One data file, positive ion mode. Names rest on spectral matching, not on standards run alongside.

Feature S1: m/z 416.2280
58.066 (29), 81.070 (101, C6H9+), 84.081 (66, C5H10N+), 99.044 (31), 102.091 (62, C5H12NO+), 115.039 (68, C5H7O3+), 123.117 (333, C9H15+), 145.050 (196, C6H9O4+), 159.065 (76, C7H11O4+), 162.076 (44, C6H12NO4+), 202.107 (999, C9H16NO4+), 203.111 (46), 216.123 (302, C10H18NO4+), 228.123 (37), 416.228 (418, C20H34NO8+ (precursor))
Likely formula C20H33NO8 ([M+H]+, ion C20H34NO8+). (p = 0.94). It comes off at 1.9 min.

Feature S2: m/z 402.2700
70.948 (46), 77.986 (46), 80.948 (125), 89.060 (999, C4H9O2+), 99.937 (56), 101.066 (58), 123.117 (98, C9H15+), 133.086 (677, C6H13O3+), 177.112 (100, C8H17O4+), 202.107 (114, C9H16NO4+)
Likely formula C17H36O9 ([M+NH4]+, ion C17H40NO9+). Class: Organooxygen compounds. (p = 0.96). It comes off at 2.0 min.
Chance of each structure for C17H36O9 [M+NH4]+: COCCOCCOCCOCCOCCOCCOCCOCCO, p=23% | OCCOCCOCCOCCCOCCOCCOCCOCCO (in silico), p=6% | OCCOCCOCCCOCCOCCOCCOCCOCCO (in silico), p=3% | other, p=68%

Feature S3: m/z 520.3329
87.044 (87, C4H7O2+), 89.060 (999, C4H9O2+), 131.070 (31, C6H11O3+), 133.086 (614, C6H13O3+), 177.112 (175, C8H17O4+), 221.139 (27, C10H21O5+), 503.306 (59, C22H47O12+ (loss of NH3))
[M+NH4]+, C22H46O12, C(COCCOCCOCCOCCOCCOCCOCCOCCOCCO)OCCO, undecaethylene glycol [level 2]. Belongs to Organic oxygen compounds > Organooxygen compounds. It comes off at 2.0 min.

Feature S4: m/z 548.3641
87.044 (119, C4H7O2+), 89.060 (999, C4H9O2+), 103.039 (119, C4H7O3+), 131.070 (45, C6H11O3+), 133.086 (767, C6H13O3+), 177.112 (262, C8H17O4+), 221.138 (23), 447.348 (23), 503.307 (103, C22H47O12+ (loss of C2H7N)), 548.362 (59, C24H54NO12+ (precursor))
Likely formula C24H50O12 ([M+NH4]+, ion C24H54NO12+). Class: Organooxygen compounds. (p = 0.94). It comes off at 2.1 min.
Chance of each structure for C24H50O12 [M+NH4]+: CCOCCOCCOCCOCCOCCOCCOCCOCCOCCOCCOCCO (in silico), p=13% | other, p=87%

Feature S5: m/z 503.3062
87.044 (140, C4H7O2+), 89.060 (999, C4H9O2+), 99.044 (159), 117.055 (25), 133.086 (595, C6H13O3+), 175.096 (20, C8H15O4+), 177.112 (136, C8H17O4+), 177.182 (22), 311.007 (26), 360.135 (22), 382.240 (25), 388.740 (22)
Level 2: undecaethylene glycol | C22H46O12 | [M+H]+ | OCCOCCOCCOCCOCCOCCOCCOCCOCCOCCOCCO. Class: Organooxygen compounds. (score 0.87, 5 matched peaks). It comes off at 2.1 min.

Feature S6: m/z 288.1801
56.050 (45, C3H6N+), 58.066 (66, C3H8N+), 72.081 (47, C4H10N+), 74.060 (999, C3H8NO+), 84.960 (36), 100.076 (113, C5H10NO+ (loss of C9H16O4)), 123.117 (71, C9H15+ (loss of C5H11NO5)), 156.138 (125, C9H18NO+ (loss of C5H8O4)), 242.906 (37), 288.180 (525, C14H26NO5+ (precursor))
Likely formula C14H25NO5 ([M+H]+, ion C14H26NO5+). (p = 0.99). It comes off at 2.1 min.
Chance of each structure for C14H25NO5 [M+H]+: COC(=O)CCC(=O)OC1CC(C)(C)N(O)C(C)(C)C1, p=16% | CC1(C)CC(OC(=O)CCCC(=O)O)CC(C)(C)N1O (in silico), p=11% | CC(CC(=O)O)C(=O)OC1CC(C)(C)N(O)C(C)(C)C1, p=4% | other, p=69%

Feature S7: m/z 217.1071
55.055 (92, C4H7+ (loss of C6H10O5)), 83.049 (177, C5H7O+ (loss of C5H10O4)), 83.086 (21), 85.065 (33), 87.044 (22), 89.023 (23), 89.060 (143, C4H9O2+ (loss of C6H8O3)), 101.060 (166, C5H9O2+ (loss of C5H8O3)), 111.044 (659, C6H7O2+ (loss of C4H10O3)), 127.075 (43, C7H11O2+ (loss of C3H6O3)), 129.055 (217, C6H9O3+ (loss of C4H8O2)), 155.070 (999, C8H11O3+ (loss of C2H6O2)), 156.074 (38), 173.081 (906, C8H13O4+ (loss of C2H4O)), 174.084 (42), 199.097 (95, C10H15O4+ (loss of H2O)), 217.107 (673, C10H17O5+ (precursor))
Ion formula C10H17O5+; adduct and structure open. (p = 0.99). It comes off at 2.1 min.

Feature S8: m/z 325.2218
55.055 (51, C4H7+), 57.034 (999, C3H5O+), 59.050 (910, C3H7O+), 69.070 (48, C5H9+), 73.029 (418, C3H5O2+), 73.065 (47, C4H9O+), 75.044 (557, C3H7O2+), 80.948 (64), 87.044 (51, C4H7O2+), 97.065 (82, C6H9O+), 99.080 (168, C6H11O+), 113.059 (138, C6H9O2+), 115.075 (410, C6H11O2+), 117.091 (75, C6H13O2+), 133.086 (508, C6H13O3+ (loss of C9H20O4)), 173.117 (205, C9H17O3+ (loss of C6H16O4)), 191.127 (202, C9H19O4+ (loss of C6H14O3)), 325.225 (70, C15H33O7+ (precursor))
Likely formula C15H32O7 ([M+H]+, ion C15H33O7+). (p = 0.94). It comes off at 2.1 min.
Chance of each structure for C15H32O7 [M+H]+: CC(O)COCC(COCC(C)OCC(C)O)OCC(C)O, p=12% | CC(O)COC(C)COCC(O)COC(C)COC(C)CO, p=5% | other, p=83%

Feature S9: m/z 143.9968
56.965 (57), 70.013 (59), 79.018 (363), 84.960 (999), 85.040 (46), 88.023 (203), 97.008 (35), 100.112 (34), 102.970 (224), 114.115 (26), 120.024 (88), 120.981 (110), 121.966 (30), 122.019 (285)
Unassigned. It comes off at 2.1 min.

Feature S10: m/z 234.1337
80.948 (46), 83.049 (34), 84.960 (140), 89.060 (42, C4H9O2+ (loss of C6H11NO3)), 105.033 (35), 111.044 (238, C6H7O2+ (loss of C4H13NO3)), 129.055 (91, C6H9O3+ (loss of C4H11NO2)), 150.091 (30), 155.071 (345, C8H11O3+ (loss of C2H9NO2)), 173.081 (496, C8H13O4+ (loss of C2H7NO)), 199.097 (46, C10H15O4+ (loss of H2O + NH3)), 210.950 (204), 211.976 (30), 217.108 (999, C10H17O5+ (loss of NH3)), 218.082 (101), 218.111 (46), 228.963 (59), 229.029 (39)
Ion formula C10H20NO5+; adduct and structure open. (p = 1.00). It comes off at 2.1 min.

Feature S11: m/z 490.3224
87.044 (66, C4H7O2+), 89.060 (999, C4H9O2+), 133.086 (678, C6H13O3+), 177.112 (204, C8H17O4+), 216.123 (82, C10H18NO4+), 276.141 (48)
Likely formula C21H44O11 ([M+NH4]+, ion C21H48NO11+). Class: Organooxygen compounds. (p = 0.99). It comes off at 2.1 min.
Chance of each structure for C21H44O11 [M+NH4]+: COCCOCCOCCOCCOCCOCCOCCOCCOCCOCCO, p=30% | OCCOCCOCCOCCOCCCOCCOCCOCCOCCOCCO (in silico), p=3% | CC(O)COCCOCCOCCOCCOCCOCCOCCOCCOCCO, p=3% | other, p=64%

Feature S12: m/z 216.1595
72.081 (331, C4H10N+ (loss of C7H12O3)), 74.060 (999, C3H8NO+ (loss of C8H14O2)), 76.039 (136, C2H6NO2+ (loss of C9H16O)), 81.070 (221, C6H9+ (loss of C5H13NO3)), 83.050 (86, C5H7O+ (loss of C6H15NO2)), 85.040 (88), 87.055 (139), 100.076 (270, C5H10NO+ (loss of C6H12O2)), 111.044 (311, C6H7O2+ (loss of C5H15NO)), 123.117 (131, C9H15+ (loss of C2H7NO3)), 133.928 (133), 134.887 (277), 142.123 (266, C8H16NO+ (loss of C3H6O2)), 151.938 (439), 152.897 (212), 155.071 (553), 157.025 (97), 173.081 (380)
Likely formula C11H21NO3 ([M+H]+, ion C11H22NO3+). (p = 0.92). It comes off at 2.2 min.

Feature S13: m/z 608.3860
87.044 (125, C4H7O2+), 89.060 (999, C4H9O2+), 107.071 (23), 131.070 (42), 133.086 (620, C6H13O3+), 175.096 (25), 177.112 (169, C8H17O4+), 221.139 (23, C10H21O5+), 447.348 (27), 591.360 (23)
C26H54O14, [M+NH4]+: HO-PEG13-OH or an isomer (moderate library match). OCCOCCOCCOCCOCCOCCOCCOCCOCCOCCOCCOCCOCCO. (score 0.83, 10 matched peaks). It comes off at 2.2 min.

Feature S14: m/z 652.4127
87.044 (149, C4H7O2+), 89.060 (999, C4H9O2+), 131.071 (39, C6H11O3+), 133.086 (608, C6H13O3+), 175.097 (26, C8H15O4+), 177.112 (169, C8H17O4+), 221.139 (23, C10H21O5+), 447.348 (23)
[M+NH4]+ of C28H58O15. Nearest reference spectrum HO-PEG14-OH, O(CCOCCO)CCOCCOCCOCCOCCOCCOCCOCCOCCOCCOCCOCCO; the fit is partial, so an isomer is as likely. It comes off at 2.2 min.

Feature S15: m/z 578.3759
87.044 (194, C4H7O2+), 89.060 (999, C4H9O2+), 133.086 (786, C6H13O3+), 177.113 (255, C8H17O4+), 433.135 (42)
Likely formula C25H52O13 ([M+NH4]+, ion C25H56NO13+). (p = 0.95). It comes off at 2.2 min.
Chance of each structure for C25H52O13 [M+NH4]+: COCCOCCOCCOCCOCCOCCOCCOCCOCCOCCOCCOCCO, p=19% | CC(O)COCCOCCOCCOCCOCCOCCOCCOCCOCCOCCOCCO, p=11% | other, p=70%

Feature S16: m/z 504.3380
59.050 (87, C3H7O+), 81.070 (27), 87.044 (145, C4H7O2+), 89.060 (999, C4H9O2+), 101.060 (29), 102.091 (416), 103.076 (65, C5H11O2+), 107.071 (22), 123.117 (61, C9H15+), 128.107 (26), 131.071 (37), 133.086 (613, C6H13O3+), 134.090 (22), 147.102 (79, C7H15O3+), 177.112 (145, C8H17O4+), 191.128 (44, C9H19O4+), 221.139 (25), 487.313 (22)
Ion formula C22H50NO11+; adduct and structure open. Class: Organooxygen compounds. (p = 0.95). It comes off at 2.2 min.

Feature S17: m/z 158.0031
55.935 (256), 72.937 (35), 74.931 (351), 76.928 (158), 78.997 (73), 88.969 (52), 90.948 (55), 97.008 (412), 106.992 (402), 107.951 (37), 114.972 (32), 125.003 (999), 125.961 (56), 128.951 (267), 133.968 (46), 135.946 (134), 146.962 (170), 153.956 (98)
Not annotated. It comes off at 2.3 min.

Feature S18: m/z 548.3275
59.050 (91, C3H7O+), 87.044 (246, C4H7O2+), 89.060 (999, C4H9O2+), 101.060 (26), 103.076 (49, C5H11O2+), 117.055 (26), 131.070 (57, C6H11O3+), 133.086 (639, C6H13O3+), 147.102 (60, C7H15O3+), 175.097 (40, C8H15O4+), 177.112 (163, C8H17O4+), 191.128 (31), 447.347 (30)
Likely formula C23H46O13 ([M+NH4]+, ion C23H50NO13+). Class: Carboxylic acids and derivatives. (p = 0.96). It comes off at 2.3 min.
Chance of each structure for C23H46O13 [M+NH4]+: O=C(O)CCOCCOCCOCCOCCOCCOCCOCCOCCOCCOCCO, p=20% | COC(=O)COCCOCCOCCOCCOCCOCCOCCOCCOCCOCCO, p=12% | O=COCCOCCOCCOCCOCCOCCOCCOCCOCCOCCOCCO (in silico), p=11% | other, p=57%

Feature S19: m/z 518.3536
59.050 (151, C3H7O+), 87.044 (156, C4H7O2+), 89.060 (999, C4H9O2+), 101.060 (50, C5H9O2+), 103.076 (120, C5H11O2+), 131.071 (40, C6H11O3+), 133.086 (656, C6H13O3+), 147.102 (125, C7H15O3+), 177.113 (166, C8H17O4+), 191.127 (73, C9H19O4+), 447.349 (32)
Likely formula C23H48O11 ([M+NH4]+, ion C23H52NO11+). Class: Organooxygen compounds. (p = 0.97). It comes off at 2.4 min.

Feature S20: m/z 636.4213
59.050 (58, C3H7O+), 87.044 (257, C4H7O2+), 89.060 (999, C4H9O2+), 103.076 (38), 131.071 (72, C6H11O3+), 133.086 (606, C6H13O3+), 147.102 (44, C7H15O3+), 175.097 (39), 177.112 (152, C8H17O4+)
Likely formula C28H58O14 ([M+NH4]+, ion C28H62NO14+). Class: Organooxygen compounds. (p = 0.93). It comes off at 2.4 min.
Chance of each structure for C28H58O14 [M+NH4]+: CCOCCOCCOCCOCCOCCOCCOCCOCCOCCOCCOCCOCCOCCO, p=19% | OCCOCCOCCOCCOCCOCCOCCCCOCCOCCOCCOCCOCCOCCO (in silico), p=13% | other, p=68%

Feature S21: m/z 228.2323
55.055 (7, C4H7+ (loss of C10H23NO)), 57.070 (8, C4H9+ (loss of C10H21NO)), 62.060 (53, C2H8NO+ (loss of C12H22)), 67.055 (6, C5H7+ (loss of C9H23NO)), 69.070 (80, C5H9+ (loss of C9H21NO)), 83.086 (11, C6H11+ (loss of C8H19NO)), 84.960 (8), 97.101 (20, C7H13+ (loss of C7H17NO)), 111.117 (25, C8H15+ (loss of C6H15NO)), 125.133 (8, C9H17+ (loss of C5H13NO)), 140.070 (5), 159.008 (5), 163.940 (36), 181.951 (27), 186.091 (9), 186.956 (8), 187.004 (5), 228.233 (999, C14H30NO+ (precursor))
Likely formula C14H29NO ([M+H]+, ion C14H30NO+). (p = 0.93). It comes off at 2.4 min.

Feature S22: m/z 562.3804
59.050 (55, C3H7O+), 83.950 (20), 87.044 (274, C4H7O2+), 89.060 (999, C4H9O2+), 102.019 (23), 103.076 (44, C5H11O2+), 133.086 (594, C6H13O3+), 147.102 (21), 175.096 (31), 177.112 (167, C8H17O4+), 221.139 (33), 346.880 (26)
Likely formula C25H52O12 ([M+NH4]+, ion C25H56NO12+). Class: Organooxygen compounds. (p = 0.98). It comes off at 2.5 min.
Chance of each structure for C25H52O12 [M+NH4]+: CC(C)OCCOCCOCCOCCOCCOCCOCCOCCOCCOCCOCCO, p=6% | CCOCCOCCOCCOCCOCCOCCOCCOCCOCCOCCOCCOC, p=5% | CC(COCCOCCOCCOCCOCCO)OCC(C)OCC(C)OCCOCCOCCO (in silico), p=4% | other, p=85%

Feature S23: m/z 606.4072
59.050 (121, C3H7O+), 87.044 (199, C4H7O2+), 89.060 (999, C4H9O2+), 101.060 (52, C5H9O2+), 103.076 (83, C5H11O2+), 129.092 (20), 131.071 (53, C6H11O3+), 133.086 (629, C6H13O3+), 147.102 (90, C7H15O3+), 177.113 (171, C8H17O4+), 191.129 (53, C9H19O4+), 447.348 (49)
Likely formula C27H56O13 ([M+NH4]+, ion C27H60NO13+). Class: Organooxygen compounds. (p = 0.99). It comes off at 2.5 min.

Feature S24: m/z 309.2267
57.034 (104, C3H5O+), 59.050 (999, C3H7O+), 80.948 (94), 99.081 (20), 117.091 (187, C6H13O2+ (loss of C9H20O4)), 175.133 (46, C9H19O3+ (loss of C6H14O3))
Likely formula C15H32O6 ([M+H]+, ion C15H33O6+). Class: Organooxygen compounds. (p = 0.98). It comes off at 2.5 min.
Chance of each structure for C15H32O6 [M+H]+: PPG (5), CC(O)COC(C)COC(C)COC(C)COC(C)CO, p=28% | CC(O)COCC(C)OC(C)COCC(C)OC(C)CO, p=8% | CC(O)COC(C)COCC(C)OCC(C)OCC(C)O, p=4% | OCCCOCCCOCCCOCCCOCCCO, p=3% | other, p=57%

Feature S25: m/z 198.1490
74.097 (45, C4H12N+ (loss of C7H8O2)), 74.931 (195), 79.055 (33), 81.070 (247, C6H9+ (loss of C5H11NO2)), 83.073 (53), 100.076 (999, C5H10NO+ (loss of C6H10O)), 101.079 (27), 106.992 (45), 115.957 (54), 123.117 (27), 124.076 (33), 125.003 (119), 133.968 (108), 142.087 (62, C7H12NO2+ (loss of C4H8)), 151.979 (69), 158.003 (63), 176.014 (40), 198.149 (617, C11H20NO2+ (precursor))
Ion formula C11H20NO2+; adduct and structure open. (p = 0.95). It comes off at 2.5 min.

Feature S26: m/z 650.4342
59.050 (103, C3H7O+), 87.044 (196, C4H7O2+), 89.060 (999, C4H9O2+), 101.060 (60, C5H9O2+), 103.076 (46, C5H11O2+), 131.070 (62, C6H11O3+), 133.086 (662, C6H13O3+), 147.102 (95, C7H15O3+), 177.113 (170, C8H17O4+), 191.129 (41, C9H19O4+)
Likely formula C29H60O14 ([M+NH4]+, ion C29H64NO14+). Class: Organooxygen compounds. (p = 0.92). It comes off at 2.5 min.

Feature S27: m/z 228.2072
57.070 (39), 72.081 (999, C4H10N+ (loss of C8H16N2O)), 156.139 (587, C9H18NO+ (loss of C3H8N2)), 157.142 (34), 163.941 (23), 183.149 (562, C10H19N2O+ (loss of C2H7N))
Ion formula C12H26N3O+; adduct and structure open. (p = 0.92). It comes off at 2.5 min.

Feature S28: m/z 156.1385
55.055 (27), 57.070 (195, C4H9+ (loss of C5H9NO)), 72.081 (999, C4H10N+ (loss of C5H8O)), 73.084 (24), 74.931 (122)
Ion formula C9H18NO+; adduct and structure open. (p = 0.99). It comes off at 2.5 min.
Chance of each structure: Imagabalin, CCCC(C)CC(N)CC(=O)O as [M+H-H2O]+, p=25% | 3-methyl-N-(2-methylprop-2-enyl)butanamide, C=C(C)CNC(=O)CC(C)C as [M+H]+, p=5% | other, p=70%

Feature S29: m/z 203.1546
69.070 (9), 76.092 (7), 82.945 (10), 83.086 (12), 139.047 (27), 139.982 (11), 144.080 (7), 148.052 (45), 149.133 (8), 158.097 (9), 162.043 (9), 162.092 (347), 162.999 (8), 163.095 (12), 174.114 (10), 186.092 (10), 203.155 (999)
Unassigned. It comes off at 2.6 min.

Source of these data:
Source given for the study: environmental samples
MS platform: Q Exactive
Preparation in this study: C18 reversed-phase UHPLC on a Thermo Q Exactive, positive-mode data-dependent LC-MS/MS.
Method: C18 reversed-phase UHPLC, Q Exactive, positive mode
Project: EMP 500 Metabolomics
